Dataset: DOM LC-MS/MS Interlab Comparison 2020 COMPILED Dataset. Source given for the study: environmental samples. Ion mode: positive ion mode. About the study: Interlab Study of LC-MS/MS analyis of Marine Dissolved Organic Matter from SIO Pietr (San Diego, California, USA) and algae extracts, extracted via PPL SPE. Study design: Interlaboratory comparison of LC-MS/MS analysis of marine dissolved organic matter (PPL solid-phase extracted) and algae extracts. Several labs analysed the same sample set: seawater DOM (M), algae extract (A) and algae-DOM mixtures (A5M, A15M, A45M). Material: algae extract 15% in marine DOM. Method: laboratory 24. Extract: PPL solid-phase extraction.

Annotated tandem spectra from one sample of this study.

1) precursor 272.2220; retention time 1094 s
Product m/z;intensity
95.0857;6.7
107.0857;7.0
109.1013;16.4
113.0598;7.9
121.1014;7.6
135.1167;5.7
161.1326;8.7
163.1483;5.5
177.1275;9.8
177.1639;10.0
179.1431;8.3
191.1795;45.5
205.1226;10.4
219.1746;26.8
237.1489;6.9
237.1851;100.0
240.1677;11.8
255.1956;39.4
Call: The ion is C15H30NO3+.
Peak formulas, by exact mass: 255.1956: C15H27O3+ | 237.1851: C15H25O2+ | 219.1746: C15H23O+ | 191.1795: C14H23+ | 179.1431: C12H19O+ | 177.1639: C13H21+ | 177.1275: C12H17O+ | 163.1483: C12H19+ | 161.1326: C12H17+ | 135.1167: C10H15+ | 121.1014: C9H13+ | 113.0598: C6H9O2+ | 109.1013: C8H13+ | 107.0857: C8H11+ | 95.0857: C7H11+

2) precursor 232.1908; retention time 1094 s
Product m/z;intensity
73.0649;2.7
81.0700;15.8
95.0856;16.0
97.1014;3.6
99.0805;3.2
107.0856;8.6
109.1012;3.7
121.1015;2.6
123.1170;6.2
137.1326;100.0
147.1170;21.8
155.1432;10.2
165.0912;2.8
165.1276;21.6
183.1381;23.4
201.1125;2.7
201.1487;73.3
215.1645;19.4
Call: The ion is C12H26NO3+. Likely class: Fatty Acyls.
Peak formulas, by exact mass: 215.1645: C12H23O3+ | 201.1487: C11H21O3+ | 183.1381: C11H19O2+ | 165.1276: C11H17O+ | 155.1432: C10H19O+ | 147.1170: C11H15+ | 137.1326: C10H17+ | 123.1170: C9H15+ | 107.0856: C8H11+ | 95.0856: C7H11+ | 81.0700: C6H9+

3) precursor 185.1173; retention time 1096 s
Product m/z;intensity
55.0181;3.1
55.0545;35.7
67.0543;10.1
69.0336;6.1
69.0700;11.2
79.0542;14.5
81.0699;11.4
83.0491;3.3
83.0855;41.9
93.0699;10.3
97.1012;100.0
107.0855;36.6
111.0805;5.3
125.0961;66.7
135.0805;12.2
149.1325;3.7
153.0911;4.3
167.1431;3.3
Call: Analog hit: Azelaic acid | O=C(O)CCCCCCCC(=O)O | [M+H-H2O]+ | delta +14.0157 | +CH2. That gives C10H17O3+. Probably one more CH2 (methylated form or homolog); the site is not known. The link is tentative.
Peak formulas, by exact mass: 135.0805: C9H11O+ | 125.0961: C8H13O+ | 111.0805: C7H11O+ | 107.0855: C8H11+ | 97.1012: C7H13+ | 93.0699: C7H9+ | 83.0855: C6H11+ | 83.0491: C5H7O+ | 81.0699: C6H9+ | 79.0542: C6H7+ | 69.0700: C5H9+ | 69.0336: C4H5O+ | 67.0543: C5H7+ | 55.0545: C4H7+ | 55.0181: C3H3O+

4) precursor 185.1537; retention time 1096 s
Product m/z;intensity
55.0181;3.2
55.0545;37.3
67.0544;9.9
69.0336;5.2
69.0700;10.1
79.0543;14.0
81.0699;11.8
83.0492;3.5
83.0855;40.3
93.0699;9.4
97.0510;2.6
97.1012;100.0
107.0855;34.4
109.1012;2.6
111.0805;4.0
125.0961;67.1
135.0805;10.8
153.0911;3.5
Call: Ion C11H21O2+, likely [M+H]+ of C11H20O2; structure open.
Peak formulas, by exact mass: 125.0961: C8H13O+ | 107.0855: C8H11+ | 97.1012: C7H13+ | 93.0699: C7H9+ | 83.0855: C6H11+ | 81.0699: C6H9+ | 79.0543: C6H7+ | 69.0700: C5H9+ | 69.0336: C4H5O+ | 67.0544: C5H7+ | 55.0545: C4H7+

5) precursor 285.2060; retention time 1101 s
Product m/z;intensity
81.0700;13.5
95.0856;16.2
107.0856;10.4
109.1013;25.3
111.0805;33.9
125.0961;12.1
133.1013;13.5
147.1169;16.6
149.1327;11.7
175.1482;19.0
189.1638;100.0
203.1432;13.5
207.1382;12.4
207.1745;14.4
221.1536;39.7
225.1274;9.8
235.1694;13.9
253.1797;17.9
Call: Ion C16H29O4+, likely [M+H]+ of C16H28O4; structure open.
Peak formulas, by exact mass: 253.1797: C15H25O3+ | 235.1694: C15H23O2+ | 221.1536: C14H21O2+ | 207.1745: C14H23O+ | 207.1382: C13H19O2+ | 203.1432: C14H19O+ | 189.1638: C14H21+ | 175.1482: C13H19+ | 149.1327: C11H17+ | 147.1169: C11H15+ | 133.1013: C10H13+ | 125.0961: C8H13O+ | 111.0805: C7H11O+ | 109.1013: C8H13+ | 107.0856: C8H11+ | 95.0856: C7H11+ | 81.0700: C6H9+

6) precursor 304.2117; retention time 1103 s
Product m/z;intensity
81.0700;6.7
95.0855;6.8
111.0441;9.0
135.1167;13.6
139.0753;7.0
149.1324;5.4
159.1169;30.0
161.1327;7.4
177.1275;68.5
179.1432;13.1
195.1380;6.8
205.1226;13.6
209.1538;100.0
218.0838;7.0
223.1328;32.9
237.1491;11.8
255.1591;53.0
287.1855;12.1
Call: The ion is C15H30NO5+.
Peak formulas, by exact mass: 287.1855: C15H27O5+ | 255.1591: C14H23O4+ | 237.1491: C14H21O3+ | 223.1328: C13H19O3+ | 209.1538: C13H21O2+ | 205.1226: C13H17O2+ | 195.1380: C12H19O2+ | 179.1432: C12H19O+ | 177.1275: C12H17O+ | 161.1327: C12H17+ | 159.1169: C12H15+ | 149.1324: C11H17+ | 139.0753: C8H11O2+ | 135.1167: C10H15+ | 111.0441: C6H7O2+ | 95.0855: C7H11+ | 81.0700: C6H9+

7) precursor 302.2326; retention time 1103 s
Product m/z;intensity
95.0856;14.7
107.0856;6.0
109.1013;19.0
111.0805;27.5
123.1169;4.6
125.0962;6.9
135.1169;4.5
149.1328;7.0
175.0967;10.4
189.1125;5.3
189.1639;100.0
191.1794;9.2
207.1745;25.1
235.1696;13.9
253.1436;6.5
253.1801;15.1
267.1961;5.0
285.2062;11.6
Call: The ion is C16H32NO4+.
Peak formulas, by exact mass: 285.2062: C16H29O4+ | 267.1961: C16H27O3+ | 253.1801: C15H25O3+ | 235.1696: C15H23O2+ | 207.1745: C14H23O+ | 191.1794: C14H23+ | 189.1639: C14H21+ | 189.1125: C9H17O4+ | 175.0967: C8H15O4+ | 149.1328: C11H17+ | 135.1169: C10H15+ | 125.0962: C8H13O+ | 123.1169: C9H15+ | 111.0805: C7H11O+ | 109.1013: C8H13+ | 107.0856: C8H11+ | 95.0856: C7H11+

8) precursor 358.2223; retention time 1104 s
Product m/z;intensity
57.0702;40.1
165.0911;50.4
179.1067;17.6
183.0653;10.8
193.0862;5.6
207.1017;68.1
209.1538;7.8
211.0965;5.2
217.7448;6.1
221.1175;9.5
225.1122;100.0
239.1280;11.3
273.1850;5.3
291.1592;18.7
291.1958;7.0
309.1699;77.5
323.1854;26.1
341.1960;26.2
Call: Ion C18H32NO6+, likely [M+NH4]+ of C18H28O6; structure open.
Peak formulas, by exact mass: 341.1960: C18H29O6+ | 323.1854: C18H27O5+ | 309.1699: C17H25O5+ | 291.1592: C17H23O4+ | 239.1280: C13H19O4+ | 225.1122: C12H17O4+ | 211.0965: C11H15O4+ | 209.1538: C13H21O2+ | 193.0862: C11H13O3+ | 183.0653: C9H11O4+ | 179.1067: C11H15O2+ | 165.0911: C10H13O2+ | 57.0702: C4H9+

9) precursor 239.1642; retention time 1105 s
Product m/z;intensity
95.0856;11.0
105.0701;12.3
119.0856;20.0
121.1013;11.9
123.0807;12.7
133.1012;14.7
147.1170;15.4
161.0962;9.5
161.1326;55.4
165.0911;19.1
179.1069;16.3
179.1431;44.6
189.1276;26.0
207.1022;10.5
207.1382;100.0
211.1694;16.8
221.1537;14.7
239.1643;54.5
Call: Level 3: related to the [M+H]+ ion of Methyl jasmonate, CCC=CCC1C(=O)CCC1CC(=O)OC, with +CH2 (+14.0157 Da). So [M+H]+ of C14H22O3. Most simply one more CH2 (methylated form or homolog), position undetermined. The link is tentative.
Peak formulas, by exact mass: 239.1643: C14H23O3+ precursor | 221.1537: C14H21O2+ | 207.1382: C13H19O2+ | 189.1276: C13H17O+ | 179.1431: C12H19O+ | 179.1069: C11H15O2+ | 165.0911: C10H13O2+ | 161.1326: C12H17+ | 147.1170: C11H15+ | 133.1012: C10H13+ | 123.0807: C8H11O+ | 121.1013: C9H13+ | 119.0856: C9H11+ | 105.0701: C8H9+ | 95.0856: C7H11+

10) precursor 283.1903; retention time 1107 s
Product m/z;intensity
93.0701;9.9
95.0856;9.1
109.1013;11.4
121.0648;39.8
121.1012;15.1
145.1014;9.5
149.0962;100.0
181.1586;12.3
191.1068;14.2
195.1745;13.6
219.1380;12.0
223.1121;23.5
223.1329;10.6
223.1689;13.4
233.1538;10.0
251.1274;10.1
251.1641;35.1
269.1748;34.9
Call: The ion is C16H27O4+.
Peak formulas, by exact mass: 269.1748: C15H25O4+ | 251.1641: C15H23O3+ | 233.1538: C15H21O2+ | 223.1689: C14H23O2+ | 223.1329: C13H19O3+ | 219.1380: C14H19O2+ | 195.1745: C13H23O+ | 181.1586: C12H21O+ | 149.0962: C10H13O+ | 145.1014: C11H13+ | 121.1012: C9H13+ | 121.0648: C8H9O+ | 109.1013: C8H13+ | 95.0856: C7H11+ | 93.0701: C7H9+

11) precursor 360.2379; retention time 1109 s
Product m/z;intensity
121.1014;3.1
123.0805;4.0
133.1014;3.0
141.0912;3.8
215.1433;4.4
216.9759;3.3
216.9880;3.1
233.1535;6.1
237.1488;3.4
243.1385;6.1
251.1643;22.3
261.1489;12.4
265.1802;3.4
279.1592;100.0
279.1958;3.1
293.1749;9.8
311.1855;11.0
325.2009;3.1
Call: Ion C18H34NO6+, likely [M+NH4]+ of C18H30O6; structure open.
Peak formulas, by exact mass: 311.1855: C17H27O5+ | 293.1749: C17H25O4+ | 279.1592: C16H23O4+ | 261.1489: C16H21O3+ | 251.1643: C15H23O3+ | 243.1385: C16H19O2+ | 233.1535: C15H21O2+ | 215.1433: C15H19O+ | 123.0805: C8H11O+

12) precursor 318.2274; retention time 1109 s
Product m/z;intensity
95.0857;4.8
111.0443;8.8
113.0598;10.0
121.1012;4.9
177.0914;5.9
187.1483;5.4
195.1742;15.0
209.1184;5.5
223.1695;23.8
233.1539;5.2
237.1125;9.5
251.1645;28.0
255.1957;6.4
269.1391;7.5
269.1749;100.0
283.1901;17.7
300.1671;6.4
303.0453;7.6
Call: Ion C16H32NO5+, likely [M+NH4]+ of C16H28O5; structure open.
Peak formulas, by exact mass: 283.1901: C16H27O4+ | 269.1749: C15H25O4+ | 255.1957: C15H27O3+ | 251.1645: C15H23O3+ | 233.1539: C15H21O2+ | 223.1695: C14H23O2+ | 195.1742: C13H23O+ | 187.1483: C14H19+ | 121.1012: C9H13+ | 113.0598: C6H9O2+ | 111.0443: C6H7O2+ | 95.0857: C7H11+

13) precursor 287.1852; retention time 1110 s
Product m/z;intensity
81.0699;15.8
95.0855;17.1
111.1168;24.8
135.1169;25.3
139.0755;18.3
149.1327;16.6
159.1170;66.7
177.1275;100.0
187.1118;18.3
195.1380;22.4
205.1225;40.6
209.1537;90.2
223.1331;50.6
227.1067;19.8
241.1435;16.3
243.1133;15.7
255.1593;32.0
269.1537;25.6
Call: Ion C15H27O5+, likely [M+H]+ of C15H26O5; structure open.
Peak formulas, by exact mass: 255.1593: C14H23O4+ | 241.1435: C13H21O4+ | 223.1331: C13H19O3+ | 209.1537: C13H21O2+ | 205.1225: C13H17O2+ | 195.1380: C12H19O2+ | 187.1118: C13H15O+ | 177.1275: C12H17O+ | 159.1170: C12H15+ | 149.1327: C11H17+ | 139.0755: C8H11O2+ | 135.1169: C10H15+ | 111.1168: C8H15+ | 95.0855: C7H11+ | 81.0699: C6H9+

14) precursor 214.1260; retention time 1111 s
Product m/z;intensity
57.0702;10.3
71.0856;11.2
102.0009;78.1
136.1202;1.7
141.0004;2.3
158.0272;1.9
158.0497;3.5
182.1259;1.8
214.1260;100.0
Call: Octhilinone, CCCCCCCCn1sccc1=O; C11H19NOS, [M+H]+. No standard was run.
Ranked candidates for C11H19NOS [M+H]+: Octhilinone, CCCCCCCCn1sccc1=O, p=0.96 | none of these, p=0.04
Peak formulas, by exact mass: 214.1260: C11H20NOS+ precursor | 102.0009: C3H4NOS+ | 71.0856: C5H11+ (*CCCCC) | 57.0702: C4H9+ (*CCCC)

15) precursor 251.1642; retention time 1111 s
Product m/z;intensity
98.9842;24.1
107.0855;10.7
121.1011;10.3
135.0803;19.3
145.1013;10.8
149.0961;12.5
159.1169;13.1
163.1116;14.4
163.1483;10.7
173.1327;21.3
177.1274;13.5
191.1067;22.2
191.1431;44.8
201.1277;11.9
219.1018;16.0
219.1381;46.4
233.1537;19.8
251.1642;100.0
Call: The ion is C15H23O3+. Possibly an in-source product of 11.
Peak formulas, by exact mass: 251.1642: C15H23O3+ precursor | 233.1537: C15H21O2+ | 219.1381: C14H19O2+ | 201.1277: C14H17O+ | 191.1431: C13H19O+ | 191.1067: C12H15O2+ | 177.1274: C12H17O+ | 173.1327: C13H17+ | 163.1483: C12H19+ | 163.1116: C11H15O+ | 159.1169: C12H15+ | 149.0961: C10H13O+ | 145.1013: C11H13+ | 135.0803: C9H11O+ | 121.1011: C9H13+ | 107.0855: C8H11+

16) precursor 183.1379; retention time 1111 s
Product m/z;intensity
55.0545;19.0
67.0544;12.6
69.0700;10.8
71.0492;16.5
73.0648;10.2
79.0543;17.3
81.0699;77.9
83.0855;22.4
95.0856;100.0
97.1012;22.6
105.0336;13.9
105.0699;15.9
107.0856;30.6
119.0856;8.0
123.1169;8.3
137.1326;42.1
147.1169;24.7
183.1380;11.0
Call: The ion is C11H19O2+.
Peak formulas, by exact mass: 183.1380: C11H19O2+ precursor | 147.1169: C11H15+ | 137.1326: C10H17+ | 123.1169: C9H15+ | 119.0856: C9H11+ | 107.0856: C8H11+ | 105.0699: C8H9+ | 97.1012: C7H13+ | 95.0856: C7H11+ | 83.0855: C6H11+ | 81.0699: C6H9+ | 79.0543: C6H7+ | 73.0648: C4H9O+ | 71.0492: C4H7O+ | 69.0700: C5H9+ | 67.0544: C5H7+ | 55.0545: C4H7+

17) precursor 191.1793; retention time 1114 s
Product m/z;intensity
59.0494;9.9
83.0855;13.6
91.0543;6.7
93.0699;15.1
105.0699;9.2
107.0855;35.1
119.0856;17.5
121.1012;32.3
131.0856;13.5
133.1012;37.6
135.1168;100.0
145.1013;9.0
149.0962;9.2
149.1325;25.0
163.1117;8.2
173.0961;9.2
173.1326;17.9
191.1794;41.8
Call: The ion is C14H23+.
Peak formulas, by exact mass: 191.1794: C14H23+ precursor | 149.1325: C11H17+ | 135.1168: C10H15+ | 133.1012: C10H13+ | 121.1012: C9H13+ | 119.0856: C9H11+ | 107.0855: C8H11+ | 105.0699: C8H9+ | 93.0699: C7H9+ | 91.0543: C7H7+ | 83.0855: C6H11+

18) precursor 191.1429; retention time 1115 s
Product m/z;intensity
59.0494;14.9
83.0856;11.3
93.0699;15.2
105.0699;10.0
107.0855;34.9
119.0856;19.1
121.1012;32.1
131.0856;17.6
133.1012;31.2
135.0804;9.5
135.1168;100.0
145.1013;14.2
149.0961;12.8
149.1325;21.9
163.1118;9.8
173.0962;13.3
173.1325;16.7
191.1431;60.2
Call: The ion is C13H19O+. Co-elutes with 15, which gives this ion as a fragment: possibly formed in the source.
Peak formulas, by exact mass: 191.1431: C13H19O+ precursor | 173.1325: C13H17+ | 163.1118: C11H15O+ | 149.1325: C11H17+ | 149.0961: C10H13O+ | 145.1013: C11H13+ | 135.1168: C10H15+ | 135.0804: C9H11O+ | 133.1012: C10H13+ | 131.0856: C10H11+ | 121.1012: C9H13+ | 119.0856: C9H11+ | 107.0855: C8H11+ | 105.0699: C8H9+ | 93.0699: C7H9+ | 83.0856: C6H11+ | 59.0494: C3H7O+

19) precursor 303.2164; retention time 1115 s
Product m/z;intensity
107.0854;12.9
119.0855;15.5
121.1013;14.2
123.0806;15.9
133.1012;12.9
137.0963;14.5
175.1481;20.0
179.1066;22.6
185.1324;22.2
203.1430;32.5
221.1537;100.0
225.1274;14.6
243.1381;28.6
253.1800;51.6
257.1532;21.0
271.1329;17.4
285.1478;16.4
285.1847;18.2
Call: Ion C16H31O5+, likely [M+H]+ of C16H30O5; structure open.
Ranked candidates for C16H30O5 [M+H]+: Plakortether F, CCC(CC1(C)CC(CC)C(OC)O1)C(O)CC(=O)OC, p=0.14 | dimethyl 3-hydroxytetradecanedioate, COC(=O)CCCCCCCCCCC(O)CC(=O)OC, p=0.04 | none of these, p=0.82
Peak formulas, by exact mass: 253.1800: C15H25O3+ | 221.1537: C14H21O2+ | 203.1430: C14H19O+ | 185.1324: C14H17+ | 175.1481: C13H19+ | 137.0963: C9H13O+ | 133.1012: C10H13+ | 123.0806: C8H11O+ | 121.1013: C9H13+ | 119.0855: C9H11+ | 107.0854: C8H11+

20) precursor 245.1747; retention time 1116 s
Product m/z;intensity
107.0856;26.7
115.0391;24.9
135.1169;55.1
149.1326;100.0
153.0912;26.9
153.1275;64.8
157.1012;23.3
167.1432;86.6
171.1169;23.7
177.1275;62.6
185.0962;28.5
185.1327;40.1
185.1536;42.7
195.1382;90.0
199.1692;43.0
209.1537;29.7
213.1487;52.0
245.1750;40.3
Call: Ion C13H25O4+, likely [M+H]+ of C13H24O4; structure open.
Peak formulas, by exact mass: 245.1750: C13H25O4+ precursor | 213.1487: C12H21O3+ | 209.1537: C13H21O2+ | 199.1692: C12H23O2+ | 195.1382: C12H19O2+ | 185.1536: C11H21O2+ | 177.1275: C12H17O+ | 167.1432: C11H19O+ | 157.1012: C12H13+ | 153.1275: C10H17O+ | 149.1326: C11H17+ | 135.1169: C10H15+ | 115.0391: C5H7O3+ | 107.0856: C8H11+

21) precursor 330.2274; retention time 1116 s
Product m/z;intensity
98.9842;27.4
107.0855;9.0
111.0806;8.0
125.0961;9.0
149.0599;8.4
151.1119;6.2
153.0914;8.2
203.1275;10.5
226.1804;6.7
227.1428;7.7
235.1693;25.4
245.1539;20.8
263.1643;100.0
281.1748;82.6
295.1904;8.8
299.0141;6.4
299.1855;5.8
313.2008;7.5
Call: Ion C17H32NO5+, likely [M+NH4]+ of C17H28O5; structure open.
Peak formulas, by exact mass: 313.2008: C17H29O5+ | 299.1855: C16H27O5+ | 295.1904: C17H27O4+ | 281.1748: C16H25O4+ | 263.1643: C16H23O3+ | 245.1539: C16H21O2+ | 235.1693: C15H23O2+ | 227.1428: C16H19O+ | 226.1804: C13H24NO2+ | 203.1275: C10H19O4+ | 153.0914: C9H13O2+ | 151.1119: C10H15O+ | 149.0599: C9H9O2+ | 125.0961: C8H13O+ | 111.0806: C7H11O+ | 107.0855: C8H11+

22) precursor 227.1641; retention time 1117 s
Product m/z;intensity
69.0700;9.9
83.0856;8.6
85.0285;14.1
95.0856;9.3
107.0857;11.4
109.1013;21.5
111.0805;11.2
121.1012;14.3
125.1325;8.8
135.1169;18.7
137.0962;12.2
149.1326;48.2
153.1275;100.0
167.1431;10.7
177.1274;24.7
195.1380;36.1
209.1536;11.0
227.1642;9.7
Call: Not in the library, but it fragments like Methyl jasmonate (CCC=CCC1C(=O)CCC1CC(=O)OC) offset by +2.0157 = +H2. Formula C13H22O3, [M+H]+. Probably two more hydrogens (a reduced form); the site is not known. The formula is firmer than the structure.
Peak formulas, by exact mass: 227.1642: C13H23O3+ precursor | 209.1536: C13H21O2+ | 195.1380: C12H19O2+ | 177.1274: C12H17O+ | 167.1431: C11H19O+ | 153.1275: C10H17O+ | 149.1326: C11H17+ | 135.1169: C10H15+ | 125.1325: C9H17+ | 121.1012: C9H13+ | 111.0805: C7H11O+ | 109.1013: C8H13+ | 107.0857: C8H11+ | 95.0856: C7H11+ | 83.0856: C6H11+ | 69.0700: C5H9+

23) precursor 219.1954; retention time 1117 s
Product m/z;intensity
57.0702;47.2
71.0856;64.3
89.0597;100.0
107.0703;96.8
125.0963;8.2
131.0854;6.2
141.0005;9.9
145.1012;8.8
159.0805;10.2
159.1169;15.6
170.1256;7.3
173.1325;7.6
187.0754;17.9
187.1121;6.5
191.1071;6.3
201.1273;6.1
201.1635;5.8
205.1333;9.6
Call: Ion C12H27O3+, likely [M+H]+ of C12H26O3; structure open.
Peak formulas, by exact mass: 107.0703: C4H11O3+ | 71.0856: C5H11+ | 57.0702: C4H9+

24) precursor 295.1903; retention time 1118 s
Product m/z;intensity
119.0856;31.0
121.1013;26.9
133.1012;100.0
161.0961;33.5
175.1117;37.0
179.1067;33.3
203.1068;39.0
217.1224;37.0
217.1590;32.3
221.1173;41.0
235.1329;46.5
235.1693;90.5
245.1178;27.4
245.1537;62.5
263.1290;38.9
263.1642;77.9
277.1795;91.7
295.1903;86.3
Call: The ion is C17H27O4+.
Peak formulas, by exact mass: 295.1903: C17H27O4+ precursor | 277.1795: C17H25O3+ | 263.1642: C16H23O3+ | 245.1537: C16H21O2+ | 235.1693: C15H23O2+ | 235.1329: C14H19O3+ | 221.1173: C13H17O3+ | 217.1590: C15H21O+ | 217.1224: C14H17O2+ | 179.1067: C11H15O2+ | 175.1117: C12H15O+ | 161.0961: C11H13O+ | 133.1012: C10H13+ | 121.1013: C9H13+ | 119.0856: C9H11+

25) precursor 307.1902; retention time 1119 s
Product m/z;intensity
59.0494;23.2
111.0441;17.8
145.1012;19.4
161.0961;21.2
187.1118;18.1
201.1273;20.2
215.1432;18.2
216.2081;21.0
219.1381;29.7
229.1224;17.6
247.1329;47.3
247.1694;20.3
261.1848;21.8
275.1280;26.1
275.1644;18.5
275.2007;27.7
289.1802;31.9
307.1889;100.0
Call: Best ion formula, uncertain: C18H27O4+.
Peak formulas, by exact mass: 307.1889: C18H27O4+ precursor | 289.1802: C18H25O3+ | 275.1644: C17H23O3+ | 261.1848: C17H25O2+ | 247.1694: C16H23O2+ | 247.1329: C15H19O3+ | 229.1224: C15H17O2+ | 219.1381: C14H19O2+ | 215.1432: C15H19O+ | 201.1273: C14H17O+ | 187.1118: C13H15O+ | 161.0961: C11H13O+ | 145.1012: C11H13+ | 111.0441: C6H7O2+ | 59.0494: C3H7O+

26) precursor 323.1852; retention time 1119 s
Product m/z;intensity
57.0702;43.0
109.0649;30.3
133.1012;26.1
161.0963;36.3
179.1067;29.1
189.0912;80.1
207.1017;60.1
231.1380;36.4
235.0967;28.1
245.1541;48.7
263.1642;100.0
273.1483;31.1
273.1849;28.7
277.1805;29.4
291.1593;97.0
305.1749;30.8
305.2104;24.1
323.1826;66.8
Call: Unknown.

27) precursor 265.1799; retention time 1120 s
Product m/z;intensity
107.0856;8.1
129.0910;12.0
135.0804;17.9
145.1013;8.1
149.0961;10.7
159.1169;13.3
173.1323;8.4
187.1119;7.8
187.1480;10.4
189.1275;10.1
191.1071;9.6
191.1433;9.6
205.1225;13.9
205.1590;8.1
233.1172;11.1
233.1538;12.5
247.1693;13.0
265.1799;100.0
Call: The ion is C16H25O3+.
Peak formulas, by exact mass: 265.1799: C16H25O3+ precursor | 247.1693: C16H23O2+ | 233.1538: C15H21O2+ | 205.1590: C14H21O+ | 205.1225: C13H17O2+ | 191.1433: C13H19O+ | 191.1071: C12H15O2+ | 189.1275: C13H17O+ | 187.1480: C14H19+ | 187.1119: C13H15O+ | 173.1323: C13H17+ | 159.1169: C12H15+ | 149.0961: C10H13O+ | 145.1013: C11H13+ | 135.0804: C9H11O+ | 129.0910: C7H13O2+ | 107.0856: C8H11+

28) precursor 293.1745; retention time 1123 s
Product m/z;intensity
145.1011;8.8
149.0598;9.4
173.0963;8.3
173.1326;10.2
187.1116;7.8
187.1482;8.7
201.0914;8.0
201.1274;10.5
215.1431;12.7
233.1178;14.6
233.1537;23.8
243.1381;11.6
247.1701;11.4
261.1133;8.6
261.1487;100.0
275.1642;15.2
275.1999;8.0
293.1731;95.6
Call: Unknown.

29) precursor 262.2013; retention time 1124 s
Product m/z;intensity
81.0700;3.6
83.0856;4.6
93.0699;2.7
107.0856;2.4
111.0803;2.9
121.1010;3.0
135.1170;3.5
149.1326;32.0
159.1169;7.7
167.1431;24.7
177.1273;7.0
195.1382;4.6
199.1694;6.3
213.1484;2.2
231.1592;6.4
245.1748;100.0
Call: Ion C13H28NO4+, likely [M+NH4]+ of C13H24O4; structure open.
Ranked candidates for C13H24O4 [M+NH4]+: 12-methoxy-12-oxododecanoic acid, COC(=O)CCCCCCCCCCC(=O)O, p=0.27 | Brassylic acid, O=C(O)CCCCCCCCCCCC(=O)O, p=0.11 | none of these, p=0.62
Peak formulas, by exact mass: 245.1748: C13H25O4+ | 231.1592: C12H23O4+ | 199.1694: C12H23O2+ | 195.1382: C12H19O2+ | 177.1273: C12H17O+ | 167.1431: C11H19O+ | 159.1169: C12H15+ | 149.1326: C11H17+ | 83.0856: C6H11+
